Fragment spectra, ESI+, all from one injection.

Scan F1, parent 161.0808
STRONG (over 20%) at m/z 87.0439 [C4H7O2+] 115.0388 [C5H7O3+] 143.0701 [C7H11O3+].
MEDIUM (5 to 20%) at m/z 75.0260 84.9596 92.0524 116.0421 118.0317 133.0646.
WEAK (up to 5%) at m/z 74.0418 88.0472 113.9634 129.0541 136.0424.
-> C7H13O4+; most likely C7H12O4 as [M+H]+. No structure assigned. Estimated probability 0.94. Retention 8.1 min.
Structure candidates for C7H12O4 [M+H]+, most likely first: 4-ethoxy-2-methyl-4-oxobutanoic acid, CCOC(=O)CC(C)C(=O)O: 0.11; CCOC(=O)CCC(=O)OC: 0.04; Ethyl (2S)-2-(acetyloxy)propanoate, CCOC(=O)C(C)OC(C)=O: 0.03; none of these: 0.82

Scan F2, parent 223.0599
STRONG (over 20%) at m/z 149.0232 [C8H5O3+] 223.0598 [C11H11O5+ precursor].
MEDIUM (5 to 20%) at m/z 67.0543 [C5H7+] 95.0491 [C6H7O+] 113.9636 129.1384 141.9584 177.0545 [C10H9O3+].
WEAK (up to 5%) at m/z 97.9686 137.9640 150.0269 182.9617.
-> C11H11O5+; most likely C11H10O5 as [M+H]+. No structure assigned. Estimated probability 0.91. Retention 9.6 min.
Structure candidates for C11H10O5 [M+H]+, most likely first: ethyl 2-(1,3-benzodioxol-5-yl)-2-oxoacetate, CCOC(=O)C(=O)c1ccc2c(c1)OCO2: 0.05; 2-(2-oxopropoxycarbonyl)benzoic acid, CC(=O)COC(=O)c1ccccc1C(=O)O: 0.04; 2-(oxiran-2-ylmethoxycarbonyl)benzoic acid, O=C(O)c1ccccc1C(=O)OCC1CO1: 0.03; none of these: 0.88

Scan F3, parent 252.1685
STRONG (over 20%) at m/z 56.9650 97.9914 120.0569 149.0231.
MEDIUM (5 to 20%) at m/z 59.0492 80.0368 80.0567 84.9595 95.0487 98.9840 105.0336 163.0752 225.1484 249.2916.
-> No confident match or formula. Retention 4.0 min.

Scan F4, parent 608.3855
STRONG (over 20%) at m/z 87.0438 [C4H7O2+] 89.0596 [C4H9O2+ (piece *CCOCCO)] 133.0859 [C6H13O3+ (piece *CCOCCOCCO)].
MEDIUM (5 to 20%) at m/z 170.0868 177.1101 191.2191 454.2415.
WEAK (up to 5%) at m/z 131.0708 [C6H11O3+].
-> [M+NH4]+ of C26H54O14: HO-PEG13-OH, OCCOCCOCCOCCOCCOCCOCCOCCOCCOCCOCCOCCOCCO. Likely class: Organooxygen compounds. Estimated probability 0.96. Retention 8.1 min.
Structure candidates for C26H54O14 [M+NH4]+, most likely first: HO-PEG13-OH, OCCOCCOCCOCCOCCOCCOCCOCCOCCOCCOCCOCCOCCO: 0.96; none of these: 0.04

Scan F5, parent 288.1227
STRONG (over 20%) at m/z 125.0232 [C6H5O3+ (piece *c1cc(OC)cc(=O)o1)] 155.0576 [C7H9NO3+•] 185.0956 [C13H13O+] 229.0854 [C14H13O3+ (piece *C(Cc1ccccc1)c1cc(OC)cc(=O)o1)] 246.1122 [C14H16NO3+] 274.0471.
MEDIUM (5 to 20%) at m/z 91.0541 [C7H7+ benzyl/tropylium] 200.1066 [C13H14NO+].
WEAK (up to 5%) at m/z 69.0333 69.0697 119.0854 154.0499 [C7H8NO3+] 247.1148.
-> Putatively Pyrophen (C16H17NO4, [M+H]+): COc1cc(C(Cc2ccccc2)NC(C)=O)oc(=O)c1. Class: Phenylpropanoids and polyketides > Kavalactones. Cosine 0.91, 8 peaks. Retention 9.7 min.

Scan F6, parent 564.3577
STRONG (over 20%) at m/z 89.0595 [C4H9O2+ (piece *CCOCCO)] 133.0856 [C6H13O3+ (piece *CCOCCOCCO)].
MEDIUM (5 to 20%) at m/z 87.0437 [C4H7O2+].
WEAK (up to 5%) at m/z 65.0880 91.9922 160.1400 177.1128 [C8H17O4+ (piece *CCOCCOCCOCCO)] 397.4532 398.0324 398.9171 472.0406 507.2350 509.4723 534.4360.
-> [M+NH4]+ of C24H50O13: dodecaethylene glycol, OCCOCCOCCOCCOCCOCCOCCOCCOCCOCCOCCOCCO. Likely class: Organooxygen compounds. Estimated probability 0.95. Retention 8.0 min.
Structure candidates for C24H50O13 [M+NH4]+, most likely first: dodecaethylene glycol, OCCOCCOCCOCCOCCOCCOCCOCCOCCOCCOCCOCCO: 0.95; none of these: 0.05

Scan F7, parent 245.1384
STRONG (over 20%) at m/z 55.0544 [C4H7+] 97.1011 [C7H13+] 107.0856 [C8H11+] 125.0959 [C8H13O+] 171.1014 [C9H15O3+] 227.1272 [C12H19O4+] 245.1373 [C12H21O5+ precursor].
MEDIUM (5 to 20%) at m/z 57.0337 [C3H5O+] 67.0541 [C5H7+] 79.0541 [C6H7+] 81.0697 [C6H9+] 125.0234 [C6H5O3+] 130.9666 135.0801 [C9H11O+].
-> Composition C12H21O5+; not identified further. Estimated probability 1.00. Retention 9.1 min.

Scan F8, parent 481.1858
STRONG (over 20%) at m/z 137.0599 [C8H9O2+] 297.1118 [C18H17O4+] 324.1348 [C20H20O4+•].
MEDIUM (5 to 20%) at m/z 56.0490 265.0864 [C17H13O3+] 276.7376 285.1112 [C17H17O4+] 323.3013 394.3762.
-> Best ion formula, uncertain: C27H29O8+. Estimated probability 0.86. Retention 8.1 min.

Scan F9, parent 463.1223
STRONG (over 20%) at m/z 130.0496 172.0602 186.2214 198.0397 245.0426 311.0544 [C17H11O6+] 315.0864 [C17H15O6+] 323.0542 332.1126 341.0639 [C18H13O7+] 357.0958 [C19H17O7+] 369.0605 [C19H13O8+] 387.0701 [C19H15O9+] 405.0818 [C19H17O10+].
-> Composition C22H23O11+; not identified further. Estimated probability 1.00. Retention 9.7 min.

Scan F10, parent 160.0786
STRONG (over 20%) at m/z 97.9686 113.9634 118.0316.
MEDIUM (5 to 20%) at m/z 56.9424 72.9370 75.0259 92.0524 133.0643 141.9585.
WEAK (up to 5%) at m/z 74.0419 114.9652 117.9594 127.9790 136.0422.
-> Unassigned. Retention 5.2 min.

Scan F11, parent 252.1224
STRONG (over 20%) at m/z 59.0493 [C3H7O+] 120.0567 [C8H8O+•] 149.0232 [C8H5O3+] 163.0751 [C10H11O2+] 170.9964 208.0604 [C10H10NO4+].
MEDIUM (5 to 20%) at m/z 56.9650 97.1010 [C7H13+] 98.9842 101.0593 [C5H9O2+] 125.0964 [C8H13O+] 164.0786 189.0077 217.1439.
-> Composition C13H18NO4+; not identified further. Estimated probability 0.95. Retention 8.2 min.

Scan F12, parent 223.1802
STRONG (over 20%) at m/z 67.0542 [C5H7+] 95.0490 [C6H7O+] 129.1384 [C7H17N2+] 149.0231.
MEDIUM (5 to 20%) at m/z 130.1419 150.0266 177.0543 223.1800 [C13H23N2O+ precursor].
WEAK (up to 5%) at m/z 65.0386 [C5H5+] 96.0522 113.9634 141.9584 166.1224.
-> C13H23N2O+; most likely C13H22N2O as [M+H]+. No structure assigned. Estimated probability 0.99. Retention 3.2 min.
Structure candidates for C13H22N2O [M+H]+, most likely first: Nigragillin, CC=CC=CC(=O)N1CC(C)N(C)CC1C: 0.28; 1-(2,4,6-trimethylpiperazin-1-yl)hexa-2,4-dien-1-one, CC=CC=CC(=O)N1C(C)CN(C)CC1C: 0.10; none of these: 0.62

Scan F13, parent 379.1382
STRONG (over 20%) at m/z 100.1117 181.0489 [C9H9O4+] 207.0651 [C11H11O4+].
MEDIUM (5 to 20%) at m/z 157.0832 179.0697 [C10H11O3+] 181.0854 [C10H13O3+].
-> C19H23O8+; most likely C19H22O8 as [M+H]+. No structure assigned. Estimated probability 0.94. Retention 8.9 min.
Structure candidates for C19H22O8 [M+H]+, most likely first: COc1cc(C(=O)C(CO)Oc2c(OC)cccc2OC)cc(OC)c1O: 0.10; COc1cc(C(=O)C(CO)c2cc(OC)c(O)c(OC)c2)cc(OC)c1O: 0.09; none of these: 0.81

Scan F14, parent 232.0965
STRONG (over 20%) at m/z 215.0698 [C13H11O3+] 232.0963 [C13H14NO3+ precursor].
MEDIUM (5 to 20%) at m/z 154.0495 [C7H8NO3+] 216.0733.
WEAK (up to 5%) at m/z 174.0672 189.0908 218.0205.
-> Best ion formula, uncertain: C13H14NO3+. Estimated probability 0.84. Retention 9.9 min.

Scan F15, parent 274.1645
STRONG (over 20%) at m/z 57.0701 [C4H9+] 84.0444 [C4H6NO+] 102.0552 [C4H8NO2+] 125.0234 [C6H5O3+] 130.0499 [C5H8NO3+] 148.0602 [C5H10NO4+] 245.0450.
MEDIUM (5 to 20%) at m/z 174.0497.
WEAK (up to 5%) at m/z 80.1004 91.0540 [C7H7+] 109.1009 156.0388 165.0444 246.0482.
-> C13H24NO5+; most likely C13H23NO5 as [M+H]+. No structure assigned. Likely class: Carboxylic acids and derivatives. Estimated probability 0.97. Retention 9.7 min.
Structure candidates for C13H23NO5 [M+H]+, most likely first: 2-(2-propylpentanoylamino)pentanedioic acid, CCCC(CCC)C(=O)NC(CCC(=O)O)C(=O)O: 0.23; 2-(2-ethylhexanoylamino)pentanedioic acid, CCCCC(CC)C(=O)NC(CCC(=O)O)C(=O)O: 0.06; Glu-C8:0, CCCCCCCC(=O)NC(CCC(=O)O)C(=O)O: 0.04; none of these: 0.67

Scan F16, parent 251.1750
STRONG (over 20%) at m/z 120.0570 [C8H8O+•] 123.0438 [C7H7O2+] 149.0231 194.1172 [C11H16NO2+] 251.1751 [C14H23N2O2+ precursor].
MEDIUM (5 to 20%) at m/z 56.9651 97.9911 127.1228 [C7H15N2+] 155.1179 [C8H15N2O+] 162.0990 180.1011 [C10H14NO2+] 220.1327 [C13H18NO2+].
WEAK (up to 5%) at m/z 59.0491 [C3H7O+] 161.0955.
-> C14H23N2O2+; most likely C14H22N2O2 as [M+H]+. No structure assigned. Estimated probability 0.99. Retention 2.9 min.

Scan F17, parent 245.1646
STRONG (over 20%) at m/z 115.1228 [C6H15N2+] 124.1119 [C8H14N+] 131.0490 [C9H7O+].
MEDIUM (5 to 20%) at m/z 125.0234 130.9661 229.0849.
WEAK (up to 5%) at m/z 96.9605 103.0542 128.9507 132.0524 245.1647 [C15H21N2O+ precursor].
-> C15H21N2O+; most likely C15H20N2O as [M+H]+. No structure assigned. Likely class: Cinnamic acids and derivatives. Estimated probability 0.96. Retention 5.8 min.
Structure candidates for C15H20N2O [M+H]+, most likely first: 1-(4-ethylpiperazin-1-yl)-3-phenylprop-2-en-1-one, CCN1CCN(C(=O)C=Cc2ccccc2)CC1: 0.08; 1-(2,6-dimethylpiperazin-1-yl)-3-phenylprop-2-en-1-one, CC1CNCC(C)N1C(=O)C=Cc1ccccc1: 0.03; none of these: 0.89

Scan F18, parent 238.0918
STRONG (over 20%) at m/z 105.0333 [C7H5O+] 111.0077 [C5H3O3+] 129.0180 [C5H5O4+] 139.0024 157.0130 [C6H5O5+] 157.0492 [C7H9O4+] 163.0751 185.0443 [C8H9O5+].
MEDIUM (5 to 20%) at m/z 59.0492 [C3H7O+] 115.0384 [C5H7O3+] 125.9534.
WEAK (up to 5%) at m/z 68.9970 123.9541 197.9256.
-> C8H16NO7+; most likely C8H12O7 as [M+NH4]+. No structure assigned. Likely class: Carboxylic acids and derivatives. Estimated probability 0.95. Retention 3.3 min.
Structure candidates for C8H12O7 [M+NH4]+, most likely first: 2-(2-ethoxy-2-oxoethyl)-2-hydroxybutanedioic acid, CCOC(=O)CC(O)(CC(=O)O)C(=O)O: 0.24; 3-ethoxycarbonyl-3-hydroxypentanedioic acid, CCOC(=O)C(O)(CC(=O)O)CC(=O)O: 0.06; none of these: 0.70

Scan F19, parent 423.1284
STRONG (over 20%) at m/z 233.0442 [C12H9O5+] 249.0755 [C13H13O5+] 291.0860 [C15H15O6+].
MEDIUM (5 to 20%) at m/z 231.0668 273.0757 [C15H13O5+] 292.0892.
WEAK (up to 5%) at m/z 88.0432 111.9004 207.0655 [C11H11O4+] 224.7826 238.1302 250.0797 266.2792 337.3499.
-> C20H23O10+; most likely C20H22O10 as [M+H]+. No structure assigned. Estimated probability 0.98. Retention 9.1 min.

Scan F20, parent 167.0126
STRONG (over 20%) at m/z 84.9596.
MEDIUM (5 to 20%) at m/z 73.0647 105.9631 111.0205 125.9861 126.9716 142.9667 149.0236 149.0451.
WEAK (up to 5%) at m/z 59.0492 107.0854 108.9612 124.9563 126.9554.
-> Unassigned. Retention 5.0 min.

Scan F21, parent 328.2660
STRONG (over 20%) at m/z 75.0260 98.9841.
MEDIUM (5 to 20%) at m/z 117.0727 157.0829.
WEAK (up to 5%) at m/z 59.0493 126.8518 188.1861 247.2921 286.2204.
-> Unassigned. Retention 9.3 min.

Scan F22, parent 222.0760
STRONG (over 20%) at m/z 149.0232 [C8H5O3+] 222.0759 [C11H12NO4+ precursor].
MEDIUM (5 to 20%) at m/z 67.0542 [C5H7+] 95.0491 [C6H7O+] 129.1385 162.0550 [C9H8NO2+] 170.0091 177.0545 [C10H9O3+].
WEAK (up to 5%) at m/z 88.0757 134.0599 140.9614 194.0811.
-> Composition C11H12NO4+; not identified further. Estimated probability 0.99. Retention 7.6 min.

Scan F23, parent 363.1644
STRONG (over 20%) at m/z 69.0334 [C4H5O+] 87.0440 [C4H7O2+].
MEDIUM (5 to 20%) at m/z 167.0697 [C9H11O3+].
WEAK (up to 5%) at m/z 99.0438 104.0028 155.0703.
-> Best ion formula, uncertain: C16H27O9+. Estimated probability 0.81. Retention 9.7 min.

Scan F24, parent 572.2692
STRONG (over 20%) at m/z 163.0752 [C10H11O2+] 167.0701 [C9H11O3+] 193.0859 [C11H13O3+].
MEDIUM (5 to 20%) at m/z 181.0858 [C10H13O3+] 233.1173 [C14H17O3+] 249.1115 [C14H17O4+] 250.1158.
WEAK (up to 5%) at m/z 145.0646 151.0751 179.0692 205.0865 219.1028 237.1119 355.1547.
-> C27H42NO12+; most likely C27H38O12 as [M+NH4]+. No structure assigned. Estimated probability 0.99. Retention 8.8 min.
Structure candidates for C27H38O12 [M+NH4]+, most likely first: Ssioriside, COc1cc(CC(CO)C(COC2OCC(O)C(O)C2O)Cc2cc(OC)c(O)c(OC)c2)cc(OC)c1O: 0.44; none of these: 0.56

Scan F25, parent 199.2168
STRONG (over 20%) at m/z 69.0699 [C5H9+] 199.2167 [C12H27N2+ precursor].
MEDIUM (5 to 20%) at m/z 55.0543 [C4H7+] 74.0963 [C4H12N+] 83.0852 [C6H11+] 96.9609 100.1119 [C6H14N+] 111.1167 [C8H15+] 117.9346 128.9508 158.9604.
WEAK (up to 5%) at m/z 90.9474 114.9714 135.9451.
-> C12H27N2+; most likely C12H26N2 as [M+H]+. No structure assigned. Estimated probability 0.92. Retention 3.3 min.

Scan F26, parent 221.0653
STRONG (over 20%) at m/z 111.0075 [C5H3O3+] 129.0179 [C5H5O4+] 130.9662 139.0023 157.0493 [C7H9O4+].
MEDIUM (5 to 20%) at m/z 68.9971 [C3HO2+] 96.9607 113.9634 115.0388 [C5H7O3+] 128.9507 130.0077 133.0492 [C5H9O4+] 157.0130 [C6H5O5+] 185.0439 [C8H9O5+].
-> C8H13O7+; most likely C8H12O7 as [M+H]+. No structure assigned. Estimated probability 0.96. Retention 3.3 min.
Structure candidates for C8H12O7 [M+H]+, most likely first: 2-(2-ethoxy-2-oxoethyl)-2-hydroxybutanedioic acid, CCOC(=O)CC(O)(CC(=O)O)C(=O)O: 0.40; Citronensauredimethylester, COC(=O)CC(O)(CC(=O)OC)C(=O)O: 0.04; 3-ethoxycarbonyl-3-hydroxypentanedioic acid, CCOC(=O)C(O)(CC(=O)O)CC(=O)O: 0.03; none of these: 0.53

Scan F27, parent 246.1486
STRONG (over 20%) at m/z 115.1228 124.1119 [C8H14N+] 125.0232 131.0490 [C9H7O+] 246.1484 [C15H20NO2+ precursor].
MEDIUM (5 to 20%) at m/z 89.9394 103.0540 [C8H7+] 132.0524.
WEAK (up to 5%) at m/z 96.0801 105.0332 107.9500 116.1261 125.1152.
-> C15H20NO2+; most likely C15H19NO2 as [M+H]+. No structure assigned. Likely class: Benzene and substituted derivatives. Estimated probability 0.91. Retention 5.9 min.
Structure candidates for C15H19NO2 [M+H]+, most likely first: 3beta-Benzoyloxytropane, CN1C2CCC1CC(OC(=O)c1ccccc1)C2: 0.41; [(1R,5R)-8-methyl-8-azabicyclo[3.2.1]octan-1-yl] benzoate, CN1C2CCCC1(OC(=O)c1ccccc1)CC2: 0.03; none of these: 0.56

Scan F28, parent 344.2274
STRONG (over 20%) at m/z 86.0600 89.0596 [C4H9O2+] 131.0815 133.0859 [C6H13O3+].
MEDIUM (5 to 20%) at m/z 114.0550 327.2003 [C14H31O8+].
WEAK (up to 5%) at m/z 70.0652 87.0551 98.9838 127.0865 177.1118 [C8H17O4+] 188.1028 327.0773.
-> Composition C14H34NO8+; not identified further. Likely class: Organooxygen compounds. Estimated probability 1.00. Retention 3.6 min.

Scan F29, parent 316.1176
STRONG (over 20%) at m/z 91.0541 [C7H7+] 180.0651 [C9H10NO3+] 298.1070 [C17H16NO4+].
MEDIUM (5 to 20%) at m/z 138.0548 [C7H8NO2+] 149.0600 [C9H9O2+] 207.9057 224.0251 227.8453 233.0267 252.1009 [C16H14NO2+] 280.0957 [C17H14NO3+] 299.1109.
WEAK (up to 5%) at m/z 109.9228 231.9403.
-> Composition C17H18NO5+; not identified further. Estimated probability 0.97. Retention 9.8 min.

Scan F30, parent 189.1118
STRONG (over 20%) at m/z 55.0545 [C4H7+] 97.1010 [C7H13+] 107.0854 [C8H11+] 125.0960 [C8H13O+] 149.0231 171.1012 [C9H15O3+].
MEDIUM (5 to 20%) at m/z 67.0544 [C5H7+] 69.0697 [C5H9+] 79.0540 [C6H7+] 81.0697 [C6H9+] 83.0853 [C6H11+] 103.9554 135.0802 [C9H11O+] 153.0909 [C9H13O2+].
-> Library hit: Azelaic acid; C9H16O4; [M+H]+; O=C(O)CCCCCCCC(=O)O. (Lipids and lipid-like molecules / Fatty Acyls). Retention 9.5 min.

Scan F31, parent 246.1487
STRONG (over 20%) at m/z 124.1120 [C8H14N+] 125.0231 131.0490 [C9H7O+] 246.1484 [C15H20NO2+ precursor].
MEDIUM (5 to 20%) at m/z 89.9397 96.9610 115.1229 229.0862.
WEAK (up to 5%) at m/z 72.9371 105.0332 [C7H5O+] 107.9501 126.9713 128.9501 156.9659.
-> C15H20NO2+; most likely C15H19NO2 as [M+H]+. No structure assigned. Likely class: Benzene and substituted derivatives. Estimated probability 0.91. Retention 6.2 min.
Structure candidates for C15H19NO2 [M+H]+, most likely first: 3beta-Benzoyloxytropane, CN1C2CCC1CC(OC(=O)c1ccccc1)C2: 0.41; [(1R,5R)-8-methyl-8-azabicyclo[3.2.1]octan-1-yl] benzoate, CN1C2CCCC1(OC(=O)c1ccccc1)CC2: 0.03; none of these: 0.56

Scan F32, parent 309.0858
STRONG (over 20%) at m/z 98.9841 [H4O4P+] 127.0154 [C2H8O4P+].
MEDIUM (5 to 20%) at m/z 155.0466 [C4H12O4P+].
-> Composition C8H23O8P2+; not identified further. Likely class: Organic phosphoric acids and derivatives. Estimated probability 0.95. Retention 3.0 min.
Structure candidates for C4H11O4P [2M+H]+, most likely first: Diethyl hydrogen phosphate, CCOP(=O)(O)OCC: 0.30; none of these: 0.70

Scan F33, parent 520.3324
STRONG (over 20%) at m/z 87.0440 [C4H7O2+] 89.0597 [C4H9O2+ (piece *CCOCCO)] 133.0856 [C6H13O3+ (piece *CCOCCOCCO)].
MEDIUM (5 to 20%) at m/z 320.1496 333.2356 390.7092.
-> [M+NH4]+ of C22H46O12: undecaethylene glycol, OCCOCCOCCOCCOCCOCCOCCOCCOCCOCCOCCO. Likely class: Organooxygen compounds. Estimated probability 0.94. Retention 8.0 min.
Structure candidates for C22H46O12 [M+NH4]+, most likely first: undecaethylene glycol, OCCOCCOCCOCCOCCOCCOCCOCCOCCOCCOCCO: 0.94; none of these: 0.06

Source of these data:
Organisms in the study include: Aspergillaceae sp., Meruliaceae sp.
MS platform: Q Exactive Plus
Method: reverse phase LC-MS/MS, Q Exactive Plus
Extract: ethanol swab extract
Material: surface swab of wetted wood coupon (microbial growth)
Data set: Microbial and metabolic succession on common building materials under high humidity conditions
Tags: metabolomics, built environment, wood
MassIVE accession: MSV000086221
